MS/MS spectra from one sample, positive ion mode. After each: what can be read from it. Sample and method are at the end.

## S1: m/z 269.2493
83.0847 35 (C6H11+ loss of C11H22O2); 93.0703 38 (C7H9+ loss of C10H24O2); 95.0874 29 (C7H11+ loss of C10H22O2); 98.1062 18; 101.0610 18 (C5H9O2+ loss of C12H24); 109.1072 24; 111.0825 19 (C7H11O+ loss of C10H22O); 125.0964 26 (C8H13O+ loss of C9H20O); 135.1215 34; 141.9778 19; 149.1298 20; 149.1609 19; 167.1423 30; 179.1809 18 (C13H23+ loss of C4H10O2); 181.1665 20; 185.1558 27 (C11H21O2+ loss of C6H12); 199.1717 35 (C12H23O2+ loss of C5H10); 213.1982 18; 233.2267 27 (C17H29+ loss of 2 H2O); 251.2365 100 (C17H31O+ loss of H2O); 252.2392 22; 269.2509 35 (C17H33O2+ (precursor))
Annotation: Ion formula C17H33O2+; adduct and structure open. RT 449 s.

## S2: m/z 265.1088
99.0471 9; 126.0991 14; 145.0647 15 (C10H9O+ loss of C4H8O4); 149.0967 11 (C10H13O+ loss of C4H4O4); 159.0781 9; 173.0609 72 (C11H9O2+ loss of C3H8O3); 174.0643 12; 189.1295 8; 190.0636 41; 191.0662 12; 205.0877 100 (C12H13O3+ loss of C2H4O2); 206.0882 16; 207.1366 10; 209.1180 49 (C12H17O3+ loss of C2O2); 217.0863 36 (C13H13O3+ loss of CH4O2); 223.0964 15 (C12H15O4+ loss of C2H2O); 231.1401 10; 235.0974 19 (C13H15O4+ loss of CH2O); 247.0992 7 (C14H15O4+ loss of H2O); 249.1492 30; 249.1989 8; 265.1067 9 (C14H17O5+ (precursor))
Annotation: Ion formula C14H17O5+; adduct and structure open. RT 185 s.

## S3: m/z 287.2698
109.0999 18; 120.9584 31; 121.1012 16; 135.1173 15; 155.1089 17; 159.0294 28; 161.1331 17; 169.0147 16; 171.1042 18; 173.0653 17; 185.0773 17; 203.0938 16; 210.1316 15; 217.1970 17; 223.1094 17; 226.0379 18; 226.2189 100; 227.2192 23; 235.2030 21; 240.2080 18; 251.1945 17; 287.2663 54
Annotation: Not annotated. RT 297 s.

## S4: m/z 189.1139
83.0842 2; 97.1031 30 (C7H13+ loss of C2H4O4); 107.0874 9 (C8H11+ loss of CH6O4); 125.0978 52 (C8H13O+ loss of CH2O2 + H2O); 126.1008 7; 135.0821 6 (C9H11O+ loss of 3 H2O); 143.1071 4 (C8H15O2+ loss of CH2O2); 153.0920 6 (C9H13O2+ loss of 2 H2O); 171.1033 69 (C9H15O3+ loss of H2O); 171.1320 3; 172.1073 6; 173.1059 2; 189.1135 100 (C9H17O4+ (precursor))
Annotation: Neutral formula C9H16O4 ([M+H]+); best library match Azelaic acid, SMILES O=C(O)CCCCCCCC(=O)O. Lipid shorthand: FA 9:1;O2. Class: Lipids and lipid-like molecules > Fatty Acyls. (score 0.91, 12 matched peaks). RT 183 s.

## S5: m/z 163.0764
105.0352 100 (C7H5O+ loss of C3H6O); 106.0348 20; 163.0749 70 (C10H11O2+ (precursor))
Annotation: Ion formula C10H11O2+; adduct and structure open. Possibly formed in the source. RT 309 s.

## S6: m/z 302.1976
99.0467 5; 123.0805 7 (C8H11O+ loss of C7H17NO4); 127.0774 9 (C7H11O2+ loss of C8H17NO3); 128.1095 7; 139.1112 9 (C9H15O+ loss of C6H13NO4); 167.1077 14 (C10H15O2+ loss of C5H13NO3); 181.0491 5; 191.1081 14 (C12H15O2+ loss of C3H13NO3); 197.1207 7 (C11H17O3+ loss of C4H11NO2); 207.1390 6 (C13H19O2+ loss of C2H9NO3); 208.0877 7; 208.1464 5; 209.1189 31 (C12H17O3+ loss of C3H11NO2); 210.1213 10; 245.0703 5; 249.1517 19 (C15H21O3+ loss of 2 H2O + NH3); 251.1642 12; 267.1606 100 (C15H23O4+ loss of H2O + NH3); 267.1925 6; 268.1639 16; 283.1548 12; 302.1998 9 (C15H28NO5+ (precursor))
Annotation: Ion C15H28NO5+, likely [M+NH4]+ of C15H24O5; structure open. RT 186 s.

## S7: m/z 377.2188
97.1021 4 (C7H13+); 125.0977 13 (C8H13O+); 171.1035 65 (C9H15O3+); 172.1073 8; 189.1142 100 (C9H17O4+ loss of C9H16O4); 190.1169 8
Annotation: Ion formula C18H33O8+; adduct and structure open. Likely class: Fatty Acyls. RT 184 s.

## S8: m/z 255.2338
83.0867 16 (C6H11+ loss of C10H20O2); 95.0865 18 (C7H11+ loss of C9H20O2); 97.0669 16 (C6H9O+ loss of C10H22O); 97.1020 20 (C7H13+ loss of C9H18O2); 111.1171 16 (C8H15+ loss of C8H16O2); 123.1178 17 (C9H15+ loss of C7H16O2); 125.0963 18 (C8H13O+ loss of C8H18O); 129.0917 15 (C7H13O2+ loss of C9H18); 135.1181 31 (C10H15+ loss of C6H16O2); 139.1145 28 (C9H15O+ loss of C7H16O); 149.1335 36; 153.1297 26 (C10H17O+ loss of C6H14O); 157.1227 17 (C9H17O2+ loss of C7H14); 167.1432 18 (C11H19O+ loss of C5H12O); 171.1380 15 (C10H19O2+ loss of C6H12); 181.1603 22 (C12H21O+ loss of C4H10O); 199.1714 15 (C12H23O2+ loss of C4H8); 219.2120 66 (C16H27+ loss of 2 H2O); 220.2151 18; 237.2222 100 (C16H29O+ loss of H2O); 238.2264 29; 255.2341 54 (C16H31O2+ (precursor))
Annotation: Ion formula C16H31O2+; adduct and structure open. RT 429 s.

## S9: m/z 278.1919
91.0564 7 (C7H7+ loss of C13H17N); 92.0588 4; 105.0716 8 (C8H9+ loss of C12H15N); 109.0655 3; 117.0711 13 (C9H9+ loss of C11H15N); 155.0861 5 (C12H11+ loss of C8H13N); 178.0802 3; 179.0867 4 (C14H11+ loss of C6H13N); 182.1118 2; 191.0857 10 (C15H11+ loss of C5H13N); 192.0925 3; 194.1032 3; 202.0742 2; 203.0857 6; 204.0930 7; 205.1016 6 (C16H13+ loss of C4H11N); 218.1105 14; 233.1330 30 (C18H17+ loss of C2H7N); 233.1805 3; 234.1337 8; 264.7996 2; 278.1921 100 (C20H24N+ (precursor))
Annotation: Ion formula C20H24N+; adduct and structure open. Likely class: Dibenzocycloheptenes. RT 244 s.

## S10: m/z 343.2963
95.0849 4; 105.0342 7 (C7H5O+); 163.0767 37 (C10H11O2+ loss of C9H28N2O); 164.0799 5; 227.2039 3; 240.2334 100 (C15H30NO+ loss of C4H9NO2); 241.2354 18; 343.2955 9 (C19H39N2O3+ (precursor))
Annotation: Ion formula C19H39N2O3+; adduct and structure open. Likely class: Carboxylic acids and derivatives. RT 309 s.

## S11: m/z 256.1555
105.0352 19 (C7H5O+ loss of C6H17NO3); 106.0386 3; 117.0940 4; 163.0767 100 (C10H11O2+ loss of C3H11NO2); 164.0797 17; 239.1293 19 (C13H19O4+ loss of NH3); 240.1343 4
Annotation: Ion C13H22NO4+, likely [M+NH4]+ of C13H18O4; structure open. RT 241 s.
Candidates for C13H18O4 [M+NH4]+, with the chance of each: 28% 1-(2-hydroxypropoxy)propan-2-yl benzoate, CC(O)COCC(C)OC(=O)c1ccccc1; 9% 1-(1-hydroxypropan-2-yloxy)propan-2-yl benzoate, CC(CO)OCC(C)OC(=O)c1ccccc1; 7% 2-(2-hydroxypropoxy)propyl benzoate, CC(O)COC(C)COC(=O)c1ccccc1; 3% 2-(1-hydroxypropan-2-yloxy)propyl benzoate, CC(CO)OC(C)COC(=O)c1ccccc1; 53% something else

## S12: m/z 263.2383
81.0658 8; 94.0774 8; 95.0880 21 (C7H11+ loss of C11H20O); 109.1010 12 (C8H13+ loss of C10H18O); 117.0740 9; 121.1039 17 (C9H13+ loss of C9H18O); 133.1064 10; 135.1176 11 (C10H15+ loss of C8H16O); 137.1349 13 (C10H17+ loss of C8H14O); 142.1343 8; 147.1170 8 (C11H15+ loss of C7H16O); 151.1500 8 (C11H19+ loss of C7H12O); 161.1356 8; 162.1446 9; 165.1715 8; 203.1793 13 (C15H23+ loss of C3H8O); 219.2069 8; 226.9061 7; 232.1132 7; 245.2264 64 (C18H29+ loss of H2O); 246.2376 10; 263.2396 100 (C18H31O+ (precursor))
Annotation: Ion formula C18H31O+; adduct and structure open. RT 373 s.

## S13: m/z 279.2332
81.0707 25 (C6H9+ loss of C12H22O2); 83.0883 19; 91.0554 26 (C7H7+ loss of C11H24O2); 95.0874 35 (C7H11+ loss of C11H20O2); 107.0876 31 (C8H11+ loss of C10H20O2); 109.1018 26 (C8H13+ loss of C10H18O2); 111.1150 28; 127.1161 16; 135.1176 21 (C10H15+ loss of C8H16O2); 149.0241 16; 151.1121 16 (C10H15O+ loss of C8H16O); 153.1279 47 (C10H17O+ loss of C8H14O); 161.1326 16 (C12H17+ loss of C6H14O2); 201.1639 19 (C15H21+ loss of C3H10O2); 205.0794 16; 208.1426 16; 233.1328 18; 233.2302 25 (C17H29+ loss of CH2O2); 251.2364 16; 261.2216 24 (C18H29O+ loss of H2O); 263.2355 23; 279.2342 100 (C18H31O2+ (precursor))
Annotation: Ion formula C18H31O2+; adduct and structure open. RT 387 s.

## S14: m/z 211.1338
81.0325 5 (C5H5O+ loss of C7H14O2); 81.9397 5; 83.0502 5 (C5H7O+ loss of C7H12O2); 97.1152 6; 99.0463 4 (C5H7O2+ loss of C7H12O); 105.0341 61 (C7H5O+ loss of C5H14O2); 105.0546 4 (C4H9O3+ loss of C8H10); 105.0689 5; 107.0856 5 (C8H11+ loss of C4H8O3); 111.0808 4 (C7H11O+ loss of C5H8O2); 126.1059 5; 130.0316 5; 147.1160 4; 148.1243 4; 149.0613 100 (C9H9O2+ loss of C3H10O); 150.0646 23; 157.1035 5 (C12H13+ loss of 3 H2O); 180.0733 4; 187.0325 4; 193.1202 5; 195.1027 5 (C11H15O3+ loss of CH4); 211.1341 31 (C12H19O3+ (precursor))
Annotation: Ion formula C12H19O3+; adduct and structure open. RT 268 s.

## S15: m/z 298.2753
81.0719 4; 83.0859 3; 85.1037 5; 89.0589 6; 95.0873 7 (C7H11+); 103.0772 6 (C5H11O2+ loss of C13H25N); 104.0810 3; 109.1026 7 (C8H13+ loss of C10H23NO2); 111.1171 5 (C8H15+ loss of C10H21NO2); 121.1071 4; 123.1165 5 (C9H15+ loss of C9H21NO2); 125.0974 4; 135.1199 4; 173.1566 4; 201.1884 4 (C12H25O2+ loss of C6H11N); 221.2291 3; 239.2389 54 (C16H31O+ loss of C2H5NO); 240.2423 13; 257.2495 100 (C16H33O2+ loss of C2H3N); 258.2528 13; 275.2587 24; 276.2632 3
Annotation: Ion formula C18H36NO2+; adduct and structure open. RT 460 s.

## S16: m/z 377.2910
85.0298 72 (C4H5O2+); 91.0398 17 (C3H7O3+); 97.0284 29 (C5H5O2+); 97.1053 8; 103.0430 7; 105.0362 8; 109.0305 15 (C6H5O2+); 113.1346 11 (C8H17+); 115.0428 7; 125.0951 8; 127.0399 52 (C6H7O3+); 133.0880 11 (C6H13O3+); 142.9386 7; 145.0506 100 (C6H9O4+); 146.0556 7; 149.0619 13 (C9H9O2+); 163.0639 21; 175.0166 7; 184.1239 8; 193.0311 8; 195.1304 7; 249.0914 7
Annotation: Ion C20H41O6+, likely [M+H]+ of C20H40O6; structure open. RT 356 s.
Candidates for C20H40O6 [M+H]+, with the chance of each: 50% 2-(hydroxymethyl)-6-tetradecoxyoxane-3,4,5-triol, CCCCCCCCCCCCCCOC1OC(CO)C(O)C(O)C1O; 4% 2-[(1R)-1,2-dihydroxyethyl]-5-tetradecoxyoxolane-3,4-diol, CCCCCCCCCCCCCCOC1OC(C(O)CO)C(O)C1O; 46% something else

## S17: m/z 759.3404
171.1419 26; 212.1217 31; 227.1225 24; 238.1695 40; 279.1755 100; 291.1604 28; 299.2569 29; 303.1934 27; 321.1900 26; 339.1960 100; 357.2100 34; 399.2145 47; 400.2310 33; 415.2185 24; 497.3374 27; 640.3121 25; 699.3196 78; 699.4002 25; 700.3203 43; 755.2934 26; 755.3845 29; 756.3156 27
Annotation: No confident match or formula. RT 305 s.

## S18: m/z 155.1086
83.0845 3 (C6H11+ loss of C3H4O2); 85.0298 9 (C4H5O2+ loss of C5H10); 87.0354 3; 95.0515 5 (C6H7O+ loss of C3H8O); 95.0869 43 (C7H11+ loss of C2H4O2); 96.0955 4; 99.0445 5 (C5H7O2+ loss of C4H8); 99.0827 8 (C6H11O+ loss of C3H4O); 101.0602 12 (C5H9O2+ loss of C4H6); 105.9693 3; 109.0675 4; 109.1023 38 (C8H13+ loss of CH2O2); 109.1277 3; 110.1044 7; 113.0600 4 (C6H9O2+ loss of C3H6); 113.1002 5; 113.9649 3; 119.0872 11 (C9H11+ loss of 2 H2O); 127.1133 6 (C8H15O+ loss of CO); 137.0971 32 (C9H13O+ loss of H2O); 139.8560 4; 155.1082 100 (C9H15O2+ (precursor))
Annotation: Ion C9H15O2+, likely [M+H]+ of C9H14O2; structure open. RT 211 s.
Candidates for C9H14O2 [M+H]+, with the chance of each: 14% 5-pent-1-enyloxolan-2-one, CCCC=CC1CCC(=O)O1; 4% 5-(3-methylbut-1-enyl)oxolan-2-one, CC(C)C=CC1CCC(=O)O1; 82% something else

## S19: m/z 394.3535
89.0605 7; 99.1198 3; 113.1334 7 (C8H17+); 133.0874 25; 134.0988 4; 151.0973 4 (C6H15O4+); 155.0975 4; 157.1035 4; 177.1111 10; 183.2105 6 (C13H27+); 195.1253 21 (C8H19O5+ loss of C13H29N); 199.1239 4; 199.1779 3; 243.1525 4; 271.2606 5; 296.1832 6; 296.6870 3; 377.3283 100 (C21H45O5+ loss of NH3); 378.3306 24; 379.3350 3; 392.3439 3
Annotation: Ion C21H48NO5+, likely [M+NH4]+ of C21H44O5; structure open. RT 410 s.
Candidates for C21H44O5 [M+NH4]+, with the chance of each: 24% 2-[2-[2-(2-tridecoxyethoxy)ethoxy]ethoxy]ethanol, CCCCCCCCCCCCCOCCOCCOCCOCCO; 10% 2-[2-[2-[2-(11-methyldodecoxy)ethoxy]ethoxy]ethoxy]ethanol, CC(C)CCCCCCCCCCOCCOCCOCCOCCO; 3% CCCCCCCCCC(C)CCOCCOCCOCCOCCO (in silico); 63% something else

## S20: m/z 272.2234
85.1041 3; 88.9939 4; 89.0576 3; 90.0564 100 (C3H8NO2+ loss of C12H22O); 95.0867 3; 96.0934 3; 97.0663 3; 98.1052 3; 99.0863 4; 101.0610 3; 109.1016 4; 121.1047 4; 142.8533 4; 153.1300 4; 159.1336 4; 183.1760 8 (C12H23O+ loss of C3H7NO2); 211.2110 4; 212.2107 8; 229.2183 5 (C14H29O2+ loss of HNCO); 230.2199 23; 230.2662 4; 272.2219 49 (C15H30NO3+ (precursor))
Annotation: Ion C15H30NO3+, likely [M+H]+ of C15H29NO3; structure open. Likely class: Carboxylic acids and derivatives. RT 418 s.

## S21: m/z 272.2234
90.0567 100 (C3H8NO2+ loss of C12H22O); 91.0602 4; 95.0868 3; 109.1024 4; 183.1755 7 (C12H23O+ loss of C3H7NO2); 272.2230 40 (C15H30NO3+ (precursor))
Annotation: Ion formula C15H30NO3+; adduct and structure open. Likely class: Carboxylic acids and derivatives. RT 344 s.

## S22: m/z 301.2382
80.0611 13; 93.0713 23 (C7H9+); 95.1098 15; 99.0842 15; 99.1171 13 (C7H15+); 101.0993 14; 107.0905 13; 109.1023 21 (C8H13+ loss of C9H20O4); 121.1035 28 (C9H13+ loss of C8H20O4); 122.1020 13; 125.0300 13; 135.1170 28 (C10H15+ loss of C7H18O4); 180.1454 15; 191.1794 100 (C14H23+ loss of C3H10O4); 192.9651 16; 209.1904 93 (C14H25O+ loss of C3H8O3); 210.1927 17; 213.1860 13 (C13H25O2+ loss of C4H8O2); 227.2010 43 (C14H27O2+ loss of C3H6O2); 283.2267 55 (C17H31O3+ loss of H2O); 284.2295 23; 301.2394 42 (C17H33O4+ (precursor))
Annotation: Tentative composition C17H33O4+. RT 362 s.

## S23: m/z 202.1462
76.0410 100 (C2H6NO2+ loss of C8H14O); 77.0431 3; 109.1025 5 (C8H13+ loss of C2H7NO3); 127.1133 64 (C8H15O+ loss of C2H5NO2); 128.1160 5; 202.1462 59 (C10H20NO3+ (precursor))
Annotation: [M+H]+ of C10H19NO3: Capryloylglycine, CCCCCCCC(=O)NCC(=O)O. Likely class: Carboxylic acids and derivatives. RT 230 s.
Candidates for C10H19NO3 [M+H]+, with the chance of each: 100% Capryloylglycine, CCCCCCCC(=O)NCC(=O)O; 0% something else

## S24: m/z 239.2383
81.0714 33 (C6H9+ loss of C10H22O); 82.0766 9; 83.0862 33 (C6H11+ loss of C10H20O); 85.0658 11 (C5H9O+ loss of C11H22); 85.1033 55 (C6H13+ loss of C10H18O); 95.0869 100 (C7H11+ loss of C9H20O); 97.1021 18 (C7H13+ loss of C9H18O); 99.0842 10; 99.1195 14; 105.0357 15; 106.0412 9; 109.1023 68 (C8H13+ loss of C8H18O); 110.1032 10; 123.1184 24 (C9H15+ loss of C7H16O); 124.1225 10; 125.1422 14; 141.1641 10 (C10H21+ loss of C6H10O); 163.0759 20; 165.1639 9 (C12H21+ loss of C4H10O); 179.1809 11 (C13H23+ loss of C3H8O); 221.2282 11 (C16H29+ loss of H2O); 239.2374 23 (C16H31O+ (precursor))
Annotation: Ion formula C16H31O+; adduct and structure open. Likely class: Fatty Acyls. RT 458 s.

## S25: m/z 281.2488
83.0876 24 (C6H11+ loss of C12H22O2); 95.0875 18 (C7H11+ loss of C11H22O2); 97.1013 68 (C7H13+ loss of C11H20O2); 107.0870 20 (C8H11+ loss of C10H22O2); 111.1174 39 (C8H15+ loss of C10H18O2); 119.0882 22 (C9H11+ loss of C9H22O2); 121.1038 20 (C9H13+ loss of C9H20O2); 125.1346 27 (C9H17+ loss of C9H16O2); 133.1020 20 (C10H13+ loss of C8H20O2); 137.0963 19 (C9H13O+ loss of C9H20O); 139.1508 23 (C10H19+ loss of C8H14O2); 151.1148 25; 153.1285 20 (C10H17O+ loss of C8H16O); 165.1296 28 (C11H17O+ loss of C7H16O); 169.1244 18 (C10H17O2+ loss of C8H16); 189.1652 41; 193.1584 20 (C13H21O+ loss of C5H12O); 207.1729 22; 245.2281 68 (C18H29+ loss of 2 H2O); 263.2386 100 (C18H31O+ loss of H2O); 264.2437 23; 281.2484 38 (C18H33O2+ (precursor))
Annotation: Ion formula C18H33O2+; adduct and structure open. Likely class: Fatty Acyls. RT 365 s.

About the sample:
Source: Homo sapiens
Acquired on: maXis
Preparation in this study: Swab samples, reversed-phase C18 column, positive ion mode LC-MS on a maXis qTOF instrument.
Material: skin swab, chest
Method: C18 column, positive mode, maXis
Project: Surferbiome Morocco
Accession: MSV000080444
